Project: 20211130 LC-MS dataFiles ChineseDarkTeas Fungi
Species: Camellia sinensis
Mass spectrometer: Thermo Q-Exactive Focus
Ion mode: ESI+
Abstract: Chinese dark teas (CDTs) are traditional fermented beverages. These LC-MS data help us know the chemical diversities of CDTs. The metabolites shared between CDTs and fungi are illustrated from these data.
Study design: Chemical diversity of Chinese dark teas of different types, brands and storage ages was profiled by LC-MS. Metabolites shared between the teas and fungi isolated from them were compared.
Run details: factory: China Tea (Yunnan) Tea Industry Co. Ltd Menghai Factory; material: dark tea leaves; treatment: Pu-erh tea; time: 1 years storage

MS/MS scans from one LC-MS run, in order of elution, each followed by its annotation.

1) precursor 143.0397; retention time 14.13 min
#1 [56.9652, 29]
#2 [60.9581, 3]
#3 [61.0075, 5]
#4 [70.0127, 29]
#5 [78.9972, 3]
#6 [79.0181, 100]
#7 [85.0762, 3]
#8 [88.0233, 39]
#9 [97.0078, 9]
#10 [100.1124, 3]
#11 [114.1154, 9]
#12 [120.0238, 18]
Unassigned.

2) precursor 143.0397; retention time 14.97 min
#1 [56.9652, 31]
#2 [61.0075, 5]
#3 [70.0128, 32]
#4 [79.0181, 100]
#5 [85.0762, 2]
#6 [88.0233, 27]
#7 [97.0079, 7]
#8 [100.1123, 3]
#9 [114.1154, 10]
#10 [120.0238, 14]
Unknown.

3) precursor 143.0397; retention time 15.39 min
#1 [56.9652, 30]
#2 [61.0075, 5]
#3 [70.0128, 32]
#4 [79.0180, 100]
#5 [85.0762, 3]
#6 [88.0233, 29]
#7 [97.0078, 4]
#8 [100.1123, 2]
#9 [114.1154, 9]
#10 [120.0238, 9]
No annotation.

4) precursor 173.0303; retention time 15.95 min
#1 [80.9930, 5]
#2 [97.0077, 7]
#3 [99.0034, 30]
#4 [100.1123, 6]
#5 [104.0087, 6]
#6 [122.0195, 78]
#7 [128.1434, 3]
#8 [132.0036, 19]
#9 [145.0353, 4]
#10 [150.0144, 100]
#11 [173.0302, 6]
Unknown.

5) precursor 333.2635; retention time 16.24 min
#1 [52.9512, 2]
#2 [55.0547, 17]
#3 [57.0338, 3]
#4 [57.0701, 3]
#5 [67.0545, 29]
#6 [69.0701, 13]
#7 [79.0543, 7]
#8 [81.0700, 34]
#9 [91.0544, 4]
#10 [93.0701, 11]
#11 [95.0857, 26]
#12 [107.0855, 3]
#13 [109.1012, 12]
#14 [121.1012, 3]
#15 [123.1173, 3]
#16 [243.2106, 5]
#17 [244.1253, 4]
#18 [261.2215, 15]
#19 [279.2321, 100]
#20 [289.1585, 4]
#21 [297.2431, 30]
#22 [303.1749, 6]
Likely formula C18H36O5 ([M+H]+, ion C18H37O5+). Class: Fatty Acyls.
Peak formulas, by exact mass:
m/z 55.0547 C4H7+
m/z 67.0545 C5H7+
m/z 69.0701 C5H9+
m/z 79.0543 C6H7+
m/z 81.0700 C6H9+
m/z 93.0701 C7H9+
m/z 95.0857 C7H11+
m/z 109.1012 C8H13+
m/z 243.2106 C18H27+
m/z 261.2215 C18H29O+
m/z 279.2321 C18H31O2+
m/z 297.2431 C18H33O3+

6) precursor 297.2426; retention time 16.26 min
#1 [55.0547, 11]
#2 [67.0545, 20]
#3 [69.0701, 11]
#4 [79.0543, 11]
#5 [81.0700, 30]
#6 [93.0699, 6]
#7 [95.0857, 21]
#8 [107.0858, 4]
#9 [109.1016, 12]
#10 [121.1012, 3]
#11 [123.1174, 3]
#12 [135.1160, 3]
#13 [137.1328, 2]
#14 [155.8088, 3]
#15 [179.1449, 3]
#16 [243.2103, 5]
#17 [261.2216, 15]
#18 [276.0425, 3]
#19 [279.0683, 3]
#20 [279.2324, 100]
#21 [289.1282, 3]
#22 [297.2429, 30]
The ion is C18H33O3+. Co-elutes with 5, which gives this ion as a fragment: possibly formed in the source.
Peak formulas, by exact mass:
m/z 55.0547 C4H7+
m/z 67.0545 C5H7+
m/z 69.0701 C5H9+
m/z 79.0543 C6H7+
m/z 81.0700 C6H9+
m/z 93.0699 C7H9+
m/z 95.0857 C7H11+
m/z 107.0858 C8H11+
m/z 109.1016 C8H13+
m/z 243.2103 C18H27+
m/z 261.2216 C18H29O+
m/z 279.2324 C18H31O2+
m/z 297.2429 C18H33O3+ precursor

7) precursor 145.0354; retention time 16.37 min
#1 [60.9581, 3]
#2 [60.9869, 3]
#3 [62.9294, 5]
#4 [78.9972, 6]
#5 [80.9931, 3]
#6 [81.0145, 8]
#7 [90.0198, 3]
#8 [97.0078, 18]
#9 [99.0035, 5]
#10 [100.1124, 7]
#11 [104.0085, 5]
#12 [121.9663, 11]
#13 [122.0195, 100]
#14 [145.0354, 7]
Unknown.

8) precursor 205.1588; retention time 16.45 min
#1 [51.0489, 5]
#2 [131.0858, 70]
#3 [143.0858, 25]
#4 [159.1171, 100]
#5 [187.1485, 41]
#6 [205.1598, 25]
The ion is C14H21O+.
Peak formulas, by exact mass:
m/z 131.0858 C10H11+
m/z 143.0858 C11H11+
m/z 159.1171 C12H15+
m/z 187.1485 C14H19+
m/z 205.1598 C14H21O+ precursor

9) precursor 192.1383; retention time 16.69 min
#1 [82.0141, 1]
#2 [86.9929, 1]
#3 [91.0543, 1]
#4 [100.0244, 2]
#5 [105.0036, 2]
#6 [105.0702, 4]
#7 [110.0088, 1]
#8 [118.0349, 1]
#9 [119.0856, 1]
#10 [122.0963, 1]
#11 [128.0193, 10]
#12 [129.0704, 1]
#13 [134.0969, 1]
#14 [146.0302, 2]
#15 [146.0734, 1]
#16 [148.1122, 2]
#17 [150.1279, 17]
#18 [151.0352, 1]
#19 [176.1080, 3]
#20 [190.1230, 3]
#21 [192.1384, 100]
Likely formula C12H17NO ([M+H]+, ion C12H18NO+).
Structure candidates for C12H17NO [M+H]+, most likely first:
3-methyl-3-azatetracyclo[5.4.1.02,6.08,11]dodecan-4-one, CN1C(=O)CC2C3CC(C4CCC34)C21: 6%
N-(2,6-Diethylphenyl)acetamide, CCc1cccc(CC)c1NC(C)=O: 4%
DEET, CCN(CC)C(=O)c1cccc(C)c1: 3%
other: 87%
Peak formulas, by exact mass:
m/z 91.0543 C7H7+
m/z 105.0702 C8H9+
m/z 122.0963 C8H12N+
m/z 129.0704 C10H9+
m/z 148.1122 C10H14N+
m/z 150.1279 C10H16N+
m/z 176.1080 C11H14NO+
m/z 192.1384 C12H18NO+ precursor

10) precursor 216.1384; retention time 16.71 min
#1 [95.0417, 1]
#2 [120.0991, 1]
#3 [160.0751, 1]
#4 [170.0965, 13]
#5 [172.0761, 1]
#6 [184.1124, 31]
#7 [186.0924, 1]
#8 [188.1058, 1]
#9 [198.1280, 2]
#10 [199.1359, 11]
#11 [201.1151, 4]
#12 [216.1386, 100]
Likely formula C14H17NO ([M+H]+, ion C14H18NO+). Class: Quinolines and derivatives.
Peak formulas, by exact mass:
m/z 170.0965 C12H12N+
m/z 184.1124 C13H14N+
m/z 198.1280 C14H16N+
m/z 199.1359 C14H17N+•
m/z 201.1151 C13H15NO+•
m/z 216.1386 C14H18NO+ precursor

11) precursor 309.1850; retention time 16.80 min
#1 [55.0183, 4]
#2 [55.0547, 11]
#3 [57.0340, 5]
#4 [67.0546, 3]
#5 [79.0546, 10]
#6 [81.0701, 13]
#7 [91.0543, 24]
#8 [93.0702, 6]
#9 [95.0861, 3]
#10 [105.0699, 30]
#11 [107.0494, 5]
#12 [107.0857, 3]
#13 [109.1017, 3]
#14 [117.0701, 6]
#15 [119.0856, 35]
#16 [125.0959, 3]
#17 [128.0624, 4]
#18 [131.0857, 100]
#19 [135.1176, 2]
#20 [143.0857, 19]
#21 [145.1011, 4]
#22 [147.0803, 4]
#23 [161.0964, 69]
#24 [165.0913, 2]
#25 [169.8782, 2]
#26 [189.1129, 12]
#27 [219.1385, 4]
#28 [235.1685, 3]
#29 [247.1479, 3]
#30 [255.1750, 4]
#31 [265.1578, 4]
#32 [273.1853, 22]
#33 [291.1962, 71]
The ion is C21H25O2+.
Peak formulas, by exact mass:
m/z 55.0183 C3H3O+
m/z 55.0547 C4H7+
m/z 57.0340 C3H5O+
m/z 79.0546 C6H7+
m/z 81.0701 C6H9+
m/z 91.0543 C7H7+
m/z 93.0702 C7H9+
m/z 105.0699 C8H9+
m/z 107.0494 C7H7O+
m/z 117.0701 C9H9+
m/z 119.0856 C9H11+
m/z 131.0857 C10H11+
m/z 143.0857 C11H11+
m/z 147.0803 C10H11O+
m/z 161.0964 C11H13O+
m/z 219.1385 C14H19O2+

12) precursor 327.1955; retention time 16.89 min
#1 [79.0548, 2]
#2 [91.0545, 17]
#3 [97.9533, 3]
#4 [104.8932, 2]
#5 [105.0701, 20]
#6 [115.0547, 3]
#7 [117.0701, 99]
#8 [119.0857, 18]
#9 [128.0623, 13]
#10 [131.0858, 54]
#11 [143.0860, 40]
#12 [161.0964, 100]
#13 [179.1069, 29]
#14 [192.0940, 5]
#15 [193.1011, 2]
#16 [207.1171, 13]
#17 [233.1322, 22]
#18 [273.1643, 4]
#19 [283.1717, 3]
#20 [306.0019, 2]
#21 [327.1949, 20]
The ion is C21H27O3+. Class: Benzene and substituted derivatives.
Peak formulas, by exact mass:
m/z 91.0545 C7H7+
m/z 105.0701 C8H9+
m/z 117.0701 C9H9+
m/z 119.0857 C9H11+
m/z 128.0623 C10H8+•
m/z 131.0858 C10H11+
m/z 143.0860 C11H11+
m/z 161.0964 C11H13O+
m/z 179.1069 C11H15O2+
m/z 207.1171 C16H15+
m/z 233.1322 C18H17+
m/z 273.1643 C21H21+
m/z 327.1949 C21H27O3+ precursor

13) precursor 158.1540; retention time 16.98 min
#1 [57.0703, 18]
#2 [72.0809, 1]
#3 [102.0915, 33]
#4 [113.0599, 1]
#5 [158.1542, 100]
Likely formula C9H19NO ([M+H]+, ion C9H20NO+).
Peak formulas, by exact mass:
m/z 57.0703 C4H9+
m/z 102.0915 C5H12NO+
m/z 158.1542 C9H20NO+ precursor

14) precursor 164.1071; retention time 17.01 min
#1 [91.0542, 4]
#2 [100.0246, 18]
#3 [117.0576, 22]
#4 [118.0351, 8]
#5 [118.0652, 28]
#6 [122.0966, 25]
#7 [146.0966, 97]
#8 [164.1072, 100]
Likely formula C10H13NO ([M+H]+, ion C10H14NO+).
Peak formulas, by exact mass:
m/z 117.0576 C8H7N+•
m/z 118.0652 C8H8N+
m/z 122.0966 C8H12N+
m/z 146.0966 C10H12N+
m/z 164.1072 C10H14NO+ precursor

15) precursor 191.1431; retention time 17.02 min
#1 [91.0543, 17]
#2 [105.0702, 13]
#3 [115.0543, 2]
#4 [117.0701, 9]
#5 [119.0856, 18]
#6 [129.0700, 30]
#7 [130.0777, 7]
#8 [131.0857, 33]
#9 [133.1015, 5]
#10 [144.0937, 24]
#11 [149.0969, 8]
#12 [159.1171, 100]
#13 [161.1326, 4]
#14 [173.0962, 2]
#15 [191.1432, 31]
The ion is C13H19O+. Class: Benzene and substituted derivatives.
Peak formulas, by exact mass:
m/z 91.0543 C7H7+
m/z 105.0702 C8H9+
m/z 117.0701 C9H9+
m/z 119.0856 C9H11+
m/z 129.0700 C10H9+
m/z 131.0857 C10H11+
m/z 133.1015 C10H13+
m/z 144.0937 C11H12+•
m/z 149.0969 C10H13O+
m/z 159.1171 C12H15+
m/z 191.1432 C13H19O+ precursor

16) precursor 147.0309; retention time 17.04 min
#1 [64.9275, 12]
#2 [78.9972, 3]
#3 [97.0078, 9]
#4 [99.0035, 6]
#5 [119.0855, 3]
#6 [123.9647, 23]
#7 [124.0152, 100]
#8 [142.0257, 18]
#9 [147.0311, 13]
No confident match or formula.

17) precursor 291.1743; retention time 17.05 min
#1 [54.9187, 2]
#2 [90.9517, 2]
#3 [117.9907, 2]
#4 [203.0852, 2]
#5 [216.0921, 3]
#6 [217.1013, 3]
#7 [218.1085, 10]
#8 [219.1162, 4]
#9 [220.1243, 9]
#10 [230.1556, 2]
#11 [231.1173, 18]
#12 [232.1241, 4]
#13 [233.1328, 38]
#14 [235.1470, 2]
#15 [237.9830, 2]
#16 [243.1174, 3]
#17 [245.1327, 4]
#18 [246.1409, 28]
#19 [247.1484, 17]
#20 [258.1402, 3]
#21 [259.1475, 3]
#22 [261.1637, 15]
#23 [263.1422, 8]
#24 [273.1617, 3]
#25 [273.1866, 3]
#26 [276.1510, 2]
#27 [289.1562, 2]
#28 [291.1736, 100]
Ion formula probably C21H23O+.
Peak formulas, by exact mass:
m/z 203.0852 C16H11+
m/z 217.1013 C17H13+
m/z 218.1085 C17H14+•
m/z 219.1162 C17H15+
m/z 220.1243 C17H16+•
m/z 231.1173 C18H15+
m/z 233.1328 C18H17+
m/z 243.1174 C19H15+
m/z 245.1327 C19H17+
m/z 246.1409 C19H18+•
m/z 247.1484 C19H19+
m/z 261.1637 C20H21+
m/z 291.1736 C21H23O+ precursor

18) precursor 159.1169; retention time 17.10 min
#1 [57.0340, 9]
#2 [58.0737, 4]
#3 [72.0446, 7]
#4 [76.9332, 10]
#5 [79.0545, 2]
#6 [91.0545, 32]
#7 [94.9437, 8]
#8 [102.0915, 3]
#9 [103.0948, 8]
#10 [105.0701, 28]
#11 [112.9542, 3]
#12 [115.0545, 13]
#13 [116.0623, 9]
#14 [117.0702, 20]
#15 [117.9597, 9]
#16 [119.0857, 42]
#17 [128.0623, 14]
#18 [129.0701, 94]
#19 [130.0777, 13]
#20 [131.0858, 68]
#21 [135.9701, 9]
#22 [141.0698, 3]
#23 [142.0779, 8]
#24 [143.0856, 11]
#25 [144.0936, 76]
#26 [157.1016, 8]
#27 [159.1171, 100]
The ion is C12H15+.
Peak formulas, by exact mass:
m/z 91.0545 C7H7+
m/z 105.0701 C8H9+
m/z 115.0545 C9H7+
m/z 116.0623 C9H8+•
m/z 117.0702 C9H9+
m/z 119.0857 C9H11+
m/z 129.0701 C10H9+
m/z 130.0777 C10H10+•
m/z 131.0858 C10H11+
m/z 143.0856 C11H11+
m/z 144.0936 C11H12+•
m/z 159.1171 C12H15+ precursor
